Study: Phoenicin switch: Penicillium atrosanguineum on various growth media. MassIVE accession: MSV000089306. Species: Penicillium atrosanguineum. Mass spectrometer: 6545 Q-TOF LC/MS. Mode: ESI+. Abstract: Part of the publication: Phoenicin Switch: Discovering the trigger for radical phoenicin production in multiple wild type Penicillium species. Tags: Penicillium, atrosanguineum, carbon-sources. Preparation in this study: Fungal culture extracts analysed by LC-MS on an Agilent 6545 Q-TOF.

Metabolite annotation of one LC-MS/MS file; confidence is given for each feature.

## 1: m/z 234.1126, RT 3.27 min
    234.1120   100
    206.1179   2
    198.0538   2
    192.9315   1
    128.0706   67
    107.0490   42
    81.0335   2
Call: Ion formula C13H16NO3+; adduct and structure open. Estimated probability 0.99.

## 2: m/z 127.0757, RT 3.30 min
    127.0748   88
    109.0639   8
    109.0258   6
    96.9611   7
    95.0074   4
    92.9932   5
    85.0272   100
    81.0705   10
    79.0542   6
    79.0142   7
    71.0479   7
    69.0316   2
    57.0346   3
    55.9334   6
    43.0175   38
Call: Likely formula C7H10O2 ([M+H]+, ion C7H11O2+). Estimated probability 0.92.
Structure candidates for C7H10O2 [M+H]+, most likely first: 4-hydroxyhepta-3,5-dien-2-one, CC=CC(O)=CC(C)=O 0.15 | 2,6-dimethyl-2,3-dihydropyran-4-one, CC1=CC(=O)CC(C)O1 0.10 | 1-cyclopropylbutane-1,3-dione, CC(=O)CC(=O)C1CC1 0.05 | 2,5-dimethyl-2,3-dihydropyran-4-one, CC1=COC(C)CC1=O 0.05 | none of these 0.65

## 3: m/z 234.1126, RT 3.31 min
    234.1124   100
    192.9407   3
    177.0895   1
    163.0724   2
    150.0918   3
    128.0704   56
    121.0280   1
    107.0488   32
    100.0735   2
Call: Ion formula C13H16NO3+; adduct and structure open. Estimated probability 0.99.

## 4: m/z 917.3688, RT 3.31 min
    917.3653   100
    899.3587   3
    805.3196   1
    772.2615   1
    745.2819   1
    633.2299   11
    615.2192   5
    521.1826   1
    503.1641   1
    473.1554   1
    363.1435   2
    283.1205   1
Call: Unassigned.

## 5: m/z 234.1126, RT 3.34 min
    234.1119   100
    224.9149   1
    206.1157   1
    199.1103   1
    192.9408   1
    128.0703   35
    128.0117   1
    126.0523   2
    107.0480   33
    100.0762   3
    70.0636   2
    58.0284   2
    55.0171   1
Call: Ion formula C13H16NO3+; adduct and structure open. Estimated probability 0.99.

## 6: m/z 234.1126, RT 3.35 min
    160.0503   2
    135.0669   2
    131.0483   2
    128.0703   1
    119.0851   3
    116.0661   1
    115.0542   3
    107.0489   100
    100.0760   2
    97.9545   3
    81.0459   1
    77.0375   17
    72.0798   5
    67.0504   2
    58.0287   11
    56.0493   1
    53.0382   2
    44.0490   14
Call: Likely formula C13H15NO3 ([M+H]+, ion C13H16NO3+). Estimated probability 0.94.

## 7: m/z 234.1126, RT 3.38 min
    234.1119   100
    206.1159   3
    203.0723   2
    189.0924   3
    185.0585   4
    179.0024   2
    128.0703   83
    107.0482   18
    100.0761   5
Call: Ion formula C13H16NO3+; adduct and structure open. Estimated probability 1.00.

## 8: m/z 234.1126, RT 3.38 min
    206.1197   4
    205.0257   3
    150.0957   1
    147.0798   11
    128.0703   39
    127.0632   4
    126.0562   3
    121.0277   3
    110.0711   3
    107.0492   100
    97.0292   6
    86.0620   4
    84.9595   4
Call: Ion formula C13H16NO3+; adduct and structure open. Estimated probability 0.99.

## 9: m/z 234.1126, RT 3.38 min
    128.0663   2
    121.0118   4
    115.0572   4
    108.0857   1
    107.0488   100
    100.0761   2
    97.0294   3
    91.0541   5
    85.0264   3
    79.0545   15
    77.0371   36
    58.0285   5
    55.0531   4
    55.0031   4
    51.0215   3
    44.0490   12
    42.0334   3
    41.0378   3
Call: Likely formula C13H15NO3 ([M+H]+, ion C13H16NO3+). Estimated probability 0.96.

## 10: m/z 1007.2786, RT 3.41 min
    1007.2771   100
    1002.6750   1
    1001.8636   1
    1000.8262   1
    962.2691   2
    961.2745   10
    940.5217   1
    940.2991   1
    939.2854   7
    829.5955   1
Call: No annotation.

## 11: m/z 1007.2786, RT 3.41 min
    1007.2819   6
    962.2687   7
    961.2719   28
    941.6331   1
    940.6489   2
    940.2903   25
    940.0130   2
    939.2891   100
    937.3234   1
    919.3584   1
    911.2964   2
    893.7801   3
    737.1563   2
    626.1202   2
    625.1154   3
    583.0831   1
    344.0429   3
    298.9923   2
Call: Unknown.

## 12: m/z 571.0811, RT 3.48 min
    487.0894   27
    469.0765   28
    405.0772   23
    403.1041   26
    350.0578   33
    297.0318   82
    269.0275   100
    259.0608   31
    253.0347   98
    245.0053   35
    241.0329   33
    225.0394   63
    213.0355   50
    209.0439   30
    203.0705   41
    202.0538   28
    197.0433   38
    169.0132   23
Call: Unassigned.

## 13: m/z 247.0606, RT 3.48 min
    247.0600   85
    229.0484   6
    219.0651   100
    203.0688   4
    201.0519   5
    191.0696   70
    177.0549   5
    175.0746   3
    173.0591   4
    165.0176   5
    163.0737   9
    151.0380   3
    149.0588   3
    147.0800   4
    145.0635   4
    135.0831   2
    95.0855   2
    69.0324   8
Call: Likely formula C13H10O5 ([M+H]+, ion C13H11O5+). Estimated probability 0.96.
Structure candidates for C13H10O5 [M+H]+, most likely first: 6,7-dihydroxy-3,8-dimethylpyrano[4,3-b][1]benzofuran-1-one, Cc1cc2oc3c(O)c(O)c(C)cc3c2c(=O)o1 0.15 | 7,8-dihydroxy-3,9-dimethylpyrano[4,3-b][1]benzofuran-1-one, Cc1cc2oc3cc(O)c(O)c(C)c3c2c(=O)o1 0.06 | 8,9-dihydroxy-3,7-dimethylpyrano[4,3-b][1]benzofuran-1-one, Cc1cc2oc3cc(C)c(O)c(O)c3c2c(=O)o1 0.05 | Citromycin, Cc1cc(=O)c2c(o1)-c1cc(O)c(O)cc1OC2 0.04 | CC=Cc1cc2cc(C=O)c(O)c(O)c2c(=O)o1 (in silico) 0.04 | none of these 0.66

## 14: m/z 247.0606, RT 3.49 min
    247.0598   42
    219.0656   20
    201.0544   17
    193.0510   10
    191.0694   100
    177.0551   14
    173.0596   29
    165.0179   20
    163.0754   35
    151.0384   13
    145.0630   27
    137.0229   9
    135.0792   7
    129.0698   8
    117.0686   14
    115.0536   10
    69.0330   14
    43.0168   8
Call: Likely formula C13H10O5 ([M+H]+, ion C13H11O5+). Estimated probability 0.95.

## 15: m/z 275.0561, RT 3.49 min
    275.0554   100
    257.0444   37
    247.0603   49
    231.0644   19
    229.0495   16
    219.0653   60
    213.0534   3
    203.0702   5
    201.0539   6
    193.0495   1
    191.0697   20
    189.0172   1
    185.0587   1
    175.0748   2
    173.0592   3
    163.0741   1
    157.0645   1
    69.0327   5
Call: Likely formula C14H10O6 ([M+H]+, ion C14H11O6+). Estimated probability 0.71.
Structure candidates for C14H10O6 [M+H]+, most likely first: 3,4,8,9-tetrahydroxy-1-methylbenzo[c]chromen-6-one, Cc1cc(O)c(O)c2oc(=O)c3cc(O)c(O)cc3c12 0.06 | 3,4,9,10-tetrahydroxy-8-methylbenzo[c]chromen-6-one, Cc1cc2c(=O)oc3c(O)c(O)ccc3c2c(O)c1O 0.04 | 1,2,3-trihydroxy-6-methoxyxanthen-9-one, COc1ccc2c(=O)c3c(O)c(O)c(O)cc3oc2c1 0.04 | none of these 0.86

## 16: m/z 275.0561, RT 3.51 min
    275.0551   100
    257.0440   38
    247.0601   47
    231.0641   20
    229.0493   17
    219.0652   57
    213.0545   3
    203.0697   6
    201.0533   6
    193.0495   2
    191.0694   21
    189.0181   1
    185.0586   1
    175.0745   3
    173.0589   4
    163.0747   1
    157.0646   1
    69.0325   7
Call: Likely formula C14H10O6 ([M+H]+, ion C14H11O6+). Estimated probability 0.71.
Structure candidates for C14H10O6 [M+H]+, most likely first: 3,4,8,9-tetrahydroxy-1-methylbenzo[c]chromen-6-one, Cc1cc(O)c(O)c2oc(=O)c3cc(O)c(O)cc3c12 0.06 | 3,4,9,10-tetrahydroxy-8-methylbenzo[c]chromen-6-one, Cc1cc2c(=O)oc3c(O)c(O)ccc3c2c(O)c1O 0.04 | 1,2,3-trihydroxy-6-methoxyxanthen-9-one, COc1ccc2c(=O)c3c(O)c(O)c(O)cc3oc2c1 0.04 | none of these 0.86

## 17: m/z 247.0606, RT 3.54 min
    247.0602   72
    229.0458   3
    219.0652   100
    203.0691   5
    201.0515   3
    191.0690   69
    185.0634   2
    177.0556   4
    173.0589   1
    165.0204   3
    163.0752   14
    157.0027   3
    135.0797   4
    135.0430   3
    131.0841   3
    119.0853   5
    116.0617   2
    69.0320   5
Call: Likely formula C13H10O5 ([M+H]+, ion C13H11O5+). Estimated probability 0.96.
Structure candidates for C13H10O5 [M+H]+, most likely first: 6,7-dihydroxy-3,8-dimethylpyrano[4,3-b][1]benzofuran-1-one, Cc1cc2oc3c(O)c(O)c(C)cc3c2c(=O)o1 0.15 | 7,8-dihydroxy-3,9-dimethylpyrano[4,3-b][1]benzofuran-1-one, Cc1cc2oc3cc(O)c(O)c(C)c3c2c(=O)o1 0.06 | 8,9-dihydroxy-3,7-dimethylpyrano[4,3-b][1]benzofuran-1-one, Cc1cc2oc3cc(C)c(O)c(O)c3c2c(=O)o1 0.05 | Citromycin, Cc1cc(=O)c2c(o1)-c1cc(O)c(O)cc1OC2 0.04 | CC=Cc1cc2cc(C=O)c(O)c(O)c2c(=O)o1 (in silico) 0.04 | none of these 0.66

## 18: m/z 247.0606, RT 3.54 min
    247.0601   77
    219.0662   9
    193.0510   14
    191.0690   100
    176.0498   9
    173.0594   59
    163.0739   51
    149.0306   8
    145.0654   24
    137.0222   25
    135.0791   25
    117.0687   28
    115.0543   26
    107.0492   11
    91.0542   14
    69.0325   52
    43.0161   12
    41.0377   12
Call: Likely formula C13H10O5 ([M+H]+, ion C13H11O5+). Estimated probability 0.93.

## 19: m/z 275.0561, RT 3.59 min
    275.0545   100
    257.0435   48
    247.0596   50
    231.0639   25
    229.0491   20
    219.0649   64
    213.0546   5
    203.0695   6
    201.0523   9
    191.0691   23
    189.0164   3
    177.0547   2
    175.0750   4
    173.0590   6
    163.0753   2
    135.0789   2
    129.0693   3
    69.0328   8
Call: Likely formula C14H10O6 ([M+H]+, ion C14H11O6+). Estimated probability 0.71.
Structure candidates for C14H10O6 [M+H]+, most likely first: 3,4,8,9-tetrahydroxy-1-methylbenzo[c]chromen-6-one, Cc1cc(O)c(O)c2oc(=O)c3cc(O)c(O)cc3c12 0.06 | 3,4,9,10-tetrahydroxy-8-methylbenzo[c]chromen-6-one, Cc1cc2c(=O)oc3c(O)c(O)ccc3c2c(O)c1O 0.04 | 1,2,3-trihydroxy-6-methoxyxanthen-9-one, COc1ccc2c(=O)c3c(O)c(O)c(O)cc3oc2c1 0.04 | none of these 0.86

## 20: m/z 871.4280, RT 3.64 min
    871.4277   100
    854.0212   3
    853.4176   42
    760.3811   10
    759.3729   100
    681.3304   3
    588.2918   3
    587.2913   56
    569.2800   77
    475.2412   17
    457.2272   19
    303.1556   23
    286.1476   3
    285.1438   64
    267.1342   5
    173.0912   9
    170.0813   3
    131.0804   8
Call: Likely formula C39H62N6O16 ([M+H]+, ion C39H63N6O16+). Estimated probability 0.92.
Structure candidates for C39H62N6O16 [M+H]+, most likely first: CC(=O)NC(CCCN(O)C(=O)C=C(C)CCOC(=O)C(CCCN(O)C(=O)C=C(C)CCOC(=O)C(CCCN(O)C(=O)C=C(C)CCO)NC(C)=O)NC(C)=O)C(=O)O (in silico) 0.22 | none of these 0.78
